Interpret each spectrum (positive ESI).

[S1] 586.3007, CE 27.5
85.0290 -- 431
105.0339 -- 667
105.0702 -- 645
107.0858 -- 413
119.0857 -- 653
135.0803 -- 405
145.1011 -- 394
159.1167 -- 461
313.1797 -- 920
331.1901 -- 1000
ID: Ion formula C32H44NO9+; adduct and structure open. (p = 0.90).
Peak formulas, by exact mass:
  m/z 85.0290 C4H5O2+
  m/z 105.0339 C7H5O+
  m/z 105.0702 C8H9+
  m/z 107.0858 C8H11+
  m/z 119.0857 C9H11+
  m/z 135.0803 C9H11O+
  m/z 145.1011 C11H13+
  m/z 159.1167 C12H15+
  m/z 313.1797 C20H25O3+
  m/z 331.1901 C20H27O4+

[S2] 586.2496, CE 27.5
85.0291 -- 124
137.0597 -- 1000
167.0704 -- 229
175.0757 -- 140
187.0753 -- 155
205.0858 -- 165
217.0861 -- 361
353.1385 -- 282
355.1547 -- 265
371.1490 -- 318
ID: Ion C27H40NO13+, likely [M+NH4]+ of C27H36O13; structure open. Class: Lignan glycosides. (p = 0.98).
Peak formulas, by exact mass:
  m/z 85.0291 C4H5O2+
  m/z 137.0597 C8H9O2+
  m/z 167.0704 C9H11O3+
  m/z 175.0757 C11H11O2+
  m/z 187.0753 C12H11O2+
  m/z 205.0858 C12H13O3+
  m/z 217.0861 C13H13O3+

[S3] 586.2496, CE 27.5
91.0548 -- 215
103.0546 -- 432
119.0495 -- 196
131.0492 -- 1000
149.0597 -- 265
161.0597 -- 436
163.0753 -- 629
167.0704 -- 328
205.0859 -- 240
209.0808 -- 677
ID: Ion formula C27H40NO13+; adduct and structure open. (p = 1.00).
Peak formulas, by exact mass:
  m/z 91.0548 C7H7+
  m/z 103.0546 C8H7+
  m/z 119.0495 C8H7O+
  m/z 131.0492 C9H7O+
  m/z 149.0597 C9H9O2+
  m/z 161.0597 C10H9O2+
  m/z 163.0753 C10H11O2+
  m/z 167.0704 C9H11O3+
  m/z 205.0859 C12H13O3+
  m/z 209.0808 C11H13O4+

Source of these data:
Organism listed for the study: Scutellaria barbata
Mass spectrometer: Q Exactive
Data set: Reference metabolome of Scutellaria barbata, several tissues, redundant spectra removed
